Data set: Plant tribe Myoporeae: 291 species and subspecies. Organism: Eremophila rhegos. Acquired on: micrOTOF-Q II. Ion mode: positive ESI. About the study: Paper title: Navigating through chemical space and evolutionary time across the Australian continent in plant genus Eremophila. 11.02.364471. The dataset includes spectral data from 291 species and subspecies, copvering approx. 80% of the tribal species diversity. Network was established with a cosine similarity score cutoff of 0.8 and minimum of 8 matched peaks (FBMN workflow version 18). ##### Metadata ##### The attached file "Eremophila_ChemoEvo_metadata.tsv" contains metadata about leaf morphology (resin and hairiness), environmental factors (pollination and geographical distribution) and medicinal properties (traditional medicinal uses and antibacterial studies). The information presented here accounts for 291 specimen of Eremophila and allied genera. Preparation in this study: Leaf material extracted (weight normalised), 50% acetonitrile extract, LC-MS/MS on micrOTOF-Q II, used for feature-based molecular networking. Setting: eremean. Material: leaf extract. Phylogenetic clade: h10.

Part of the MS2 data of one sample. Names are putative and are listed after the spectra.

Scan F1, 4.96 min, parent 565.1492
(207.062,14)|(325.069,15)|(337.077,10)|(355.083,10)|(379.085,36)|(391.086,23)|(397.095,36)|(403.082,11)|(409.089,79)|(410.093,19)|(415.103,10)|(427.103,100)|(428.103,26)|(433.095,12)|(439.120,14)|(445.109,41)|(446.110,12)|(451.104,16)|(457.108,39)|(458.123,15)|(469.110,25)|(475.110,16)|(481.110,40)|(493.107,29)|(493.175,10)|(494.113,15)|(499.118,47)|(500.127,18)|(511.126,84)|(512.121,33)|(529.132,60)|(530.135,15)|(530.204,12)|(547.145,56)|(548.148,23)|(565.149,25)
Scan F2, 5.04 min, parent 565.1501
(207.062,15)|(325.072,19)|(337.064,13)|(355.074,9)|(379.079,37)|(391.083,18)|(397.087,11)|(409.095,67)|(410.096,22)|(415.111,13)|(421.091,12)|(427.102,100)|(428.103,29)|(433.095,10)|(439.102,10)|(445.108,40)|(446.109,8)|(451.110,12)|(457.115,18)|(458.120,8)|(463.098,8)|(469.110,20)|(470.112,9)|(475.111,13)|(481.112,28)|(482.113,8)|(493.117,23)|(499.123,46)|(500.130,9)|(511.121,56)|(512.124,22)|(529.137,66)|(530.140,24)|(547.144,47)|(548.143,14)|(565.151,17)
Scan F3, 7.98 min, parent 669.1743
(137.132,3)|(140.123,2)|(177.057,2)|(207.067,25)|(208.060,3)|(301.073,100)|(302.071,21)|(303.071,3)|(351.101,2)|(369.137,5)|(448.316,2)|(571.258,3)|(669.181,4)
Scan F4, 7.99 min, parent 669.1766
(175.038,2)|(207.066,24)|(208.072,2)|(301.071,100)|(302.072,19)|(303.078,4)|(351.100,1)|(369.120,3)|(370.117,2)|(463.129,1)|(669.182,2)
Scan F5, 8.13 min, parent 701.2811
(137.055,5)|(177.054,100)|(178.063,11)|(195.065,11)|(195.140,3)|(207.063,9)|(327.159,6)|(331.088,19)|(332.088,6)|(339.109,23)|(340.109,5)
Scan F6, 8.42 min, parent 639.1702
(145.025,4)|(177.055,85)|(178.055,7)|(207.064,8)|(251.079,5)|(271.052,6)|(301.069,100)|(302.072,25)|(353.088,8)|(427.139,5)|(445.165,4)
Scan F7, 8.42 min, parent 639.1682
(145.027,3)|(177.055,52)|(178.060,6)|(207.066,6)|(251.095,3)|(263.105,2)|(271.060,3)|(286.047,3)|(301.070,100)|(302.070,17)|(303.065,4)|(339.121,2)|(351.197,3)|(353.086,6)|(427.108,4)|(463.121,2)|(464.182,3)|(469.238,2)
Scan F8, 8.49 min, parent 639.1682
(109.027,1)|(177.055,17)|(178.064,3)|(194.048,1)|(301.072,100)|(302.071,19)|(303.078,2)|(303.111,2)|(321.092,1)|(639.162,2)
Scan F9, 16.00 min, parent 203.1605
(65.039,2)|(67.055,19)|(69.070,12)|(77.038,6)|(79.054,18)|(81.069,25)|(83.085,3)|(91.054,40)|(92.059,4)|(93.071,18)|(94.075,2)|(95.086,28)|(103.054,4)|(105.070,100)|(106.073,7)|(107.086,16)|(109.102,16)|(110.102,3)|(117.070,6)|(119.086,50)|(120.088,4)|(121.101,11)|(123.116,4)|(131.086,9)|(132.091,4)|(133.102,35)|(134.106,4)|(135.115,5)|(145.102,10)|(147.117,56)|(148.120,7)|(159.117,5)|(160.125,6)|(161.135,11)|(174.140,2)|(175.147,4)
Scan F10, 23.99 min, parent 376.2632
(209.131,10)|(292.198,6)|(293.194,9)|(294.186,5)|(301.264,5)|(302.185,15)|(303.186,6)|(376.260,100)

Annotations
F1 (565.1492): [M+H]+ of C26H28O14: Isoschaftoside, O=c1cc(-c2ccc(O)cc2)oc2c(C3OC(CO)C(O)C(O)C3O)c(O)c(C3OCC(O)C(O)C3O)c(O)c12, or an isomer much like it. Class: Flavonoids. (p = 0.93).
Chance of each structure for C26H28O14 [M+H]+: Isoschaftoside, O=c1cc(-c2ccc(O)cc2)oc2c(C3OC(CO)C(O)C(O)C3O)c(O)c(C3OCC(O)C(O)C3O)c(O)c12: 0.27; Schaftoside, O=c1cc(-c2ccc(O)cc2)oc2c(C3OCC(O)C(O)C3O)c(O)c(C3OC(CO)C(O)C(O)C3O)c(O)c12: 0.25; not listed: 0.48
Assigned peaks: 565.149 precursor; 547.145 C26H27O13+ (loss of H2O); 529.132 C26H25O12+ (loss of 2 H2O); 511.126 C26H23O11+ (loss of 3 H2O); 499.118 C25H23O11+ (loss of CH6O3); 493.175 C24H29O11+ (loss of C2O3); 493.107 C26H21O10+ (loss of H8O4); 481.110 C25H21O10+ (loss of CH8O4); 475.110 C19H23O14+ (loss of C7H6); 469.110 C24H21O10+ (loss of C2H8O4); 457.108 C23H21O10+; 445.109 C22H21O10+; 439.120 C20H23O11+; 415.103 C21H19O9+; 391.086 C15H19O12+; 379.085 C14H19O12+; 337.077 C12H17O11+; 325.069 C18H13O6+
F2 (565.1501): [M+H]+ of C26H28O14: Isoschaftoside, O=c1cc(-c2ccc(O)cc2)oc2c(C3OC(CO)C(O)C(O)C3O)c(O)c(C3OCC(O)C(O)C3O)c(O)c12, or an isomer much like it. Class: Flavonoids.
Chance of each structure for C26H28O14 [M+H]+: Isoschaftoside, O=c1cc(-c2ccc(O)cc2)oc2c(C3OC(CO)C(O)C(O)C3O)c(O)c(C3OCC(O)C(O)C3O)c(O)c12: 0.28; Schaftoside, O=c1cc(-c2ccc(O)cc2)oc2c(C3OCC(O)C(O)C3O)c(O)c(C3OC(CO)C(O)C(O)C3O)c(O)c12: 0.25; not listed: 0.47
Assigned peaks: 565.151 precursor; 547.144 C26H27O13+ (loss of H2O); 529.137 C26H25O12+ (loss of 2 H2O); 511.121 C26H23O11+ (loss of 3 H2O); 499.123 C25H23O11+ (loss of CH6O3); 493.117 C26H21O10+ (loss of H8O4); 481.112 C25H21O10+ (loss of CH8O4); 475.111 C19H23O14+ (loss of C7H6); 469.110 C24H21O10+ (loss of C2H8O4); 463.098 C25H19O9+; 457.115 C23H21O10+; 451.110 C17H23O14+; 445.108 C22H21O10+; 439.102 C23H19O9+; 427.102 C22H19O9+; 421.091 C23H17O8+; 415.111 C14H23O14+; 409.095 C15H21O13+; 397.087 C21H17O8+; 391.083 C15H19O12+; 337.064 C8H17O14+; 325.072 C18H13O6+
F3 (669.1743): C33H33O15+; most likely C33H32O15 as [M+H]+. No structure assigned. Class: Flavonoids.
Chance of each structure for C33H32O15 [M+H]+: COc1cc(-c2cc(=O)c3c(O)cc(OC4OC(COC(=O)C=Cc5cc(OC)c(O)c(OC)c5)C(O)C(O)C4O)cc3o2)ccc1O (in silico): 0.15; COc1cc(C=CC(=O)OCC2OC(Oc3cc4oc(-c5ccc(O)cc5)cc(=O)c4c(O)c3OC)C(O)C(O)C2O)cc(OC)c1O: 0.07; not listed: 0.78
Assigned peaks: 669.181 precursor; 207.067 C11H11O4+
F4 (669.1766): The ion is C33H33O15+. Class: Flavonoids. (p = 0.99).
Assigned peaks: 669.182 precursor; 301.071 C16H13O6+; 207.066 C11H11O4+
F5 (701.2811): The ion is C36H45O14+. Class: Lignan glycosides. (p = 0.99).
Assigned peaks: 339.109 C16H19O8+; 331.088 C10H19O12+; 327.159 C20H23O4+; 207.063 C11H11O4+; 195.065 C10H11O4+; 177.054 C10H9O3+
F6 (639.1702): C32H31O14+; most likely C32H30O14 as [M+H]+. No structure assigned. Class: Flavonoids.
Chance of each structure for C32H30O14 [M+H]+: COc1cc(C=CC(=O)OCC2OC(Oc3cc4oc(-c5ccc(O)cc5)cc(=O)c4c(O)c3OC)C(O)C(O)C2O)ccc1O: 0.20; COc1cc(C=CC(=O)OCC2OC(Oc3cc(O)c4c(=O)cc(-c5ccc(O)c(OC)c5)oc4c3)C(O)C(O)C2O)ccc1O (in silico): 0.04; not listed: 0.76
Assigned peaks: 427.139 C23H23O8+; 301.069 C16H13O6+; 251.079 C9H15O8+; 207.064 C11H11O4+; 177.055 C10H9O3+
F7 (639.1682): C32H31O14+; most likely C32H30O14 as [M+H]+. No structure assigned. Class: Flavonoids.
Chance of each structure for C32H30O14 [M+H]+: COc1cc(C=CC(=O)OCC2OC(Oc3cc4oc(-c5ccc(O)cc5)cc(=O)c4c(O)c3OC)C(O)C(O)C2O)ccc1O: 0.20; COc1cc(C=CC(=O)OCC2OC(Oc3cc(O)c4c(=O)cc(-c5ccc(O)c(OC)c5)oc4c3)C(O)C(O)C2O)ccc1O (in silico): 0.04; not listed: 0.76
Assigned peaks: 353.086 C16H17O9+; 301.070 C16H13O6+; 207.066 C11H11O4+; 177.055 C10H9O3+
F8 (639.1682): The ion is C32H31O14+. Class: Flavonoids.
Assigned peaks: 301.072 C16H13O6+; 177.055 C10H9O3+
F9 (203.1605): The ion is C11H23O3+. (p = 0.97).
Assigned peaks: 135.115 C10H15+ (loss of CH8O3); 133.102 C10H13+ (loss of CH10O3); 121.101 C9H13+ (loss of C2H10O3); 119.086 C9H11+ (loss of C2H12O3); 109.102 C8H13+ (loss of C3H10O3); 107.086 C8H11+ (loss of C3H12O3); 105.070 C8H9+ (loss of C3H14O3); 95.086 C7H11+; 93.071 C7H9+; 91.054 C7H7+; 81.069 C6H9+; 79.054 C6H7+; 77.038 C6H5+; 69.070 C5H9+; 67.055 C5H7+
F10 (376.2632): C21H34N3O3+; most likely C21H33N3O3 as [M+H]+. No structure assigned.
Chance of each structure for C21H33N3O3 [M+H]+: CC(C)(C)C(=O)Nc1cc(NC(=O)C(C)(C)C)cc(NC(=O)C(C)(C)C)c1: 0.51; N-[3,5-bis(2-methylbutanoylamino)phenyl]-2-methylbutanamide, CCC(C)C(=O)Nc1cc(NC(=O)C(C)CC)cc(NC(=O)C(C)CC)c1: 0.04; not listed: 0.45
Assigned peaks: 376.260 precursor; 302.185 C17H24N3O2+ (loss of C4H10O); 301.264 C20H33N2+ (loss of CHNO3); 294.186 C20H24NO+ (loss of CH10N2O2)
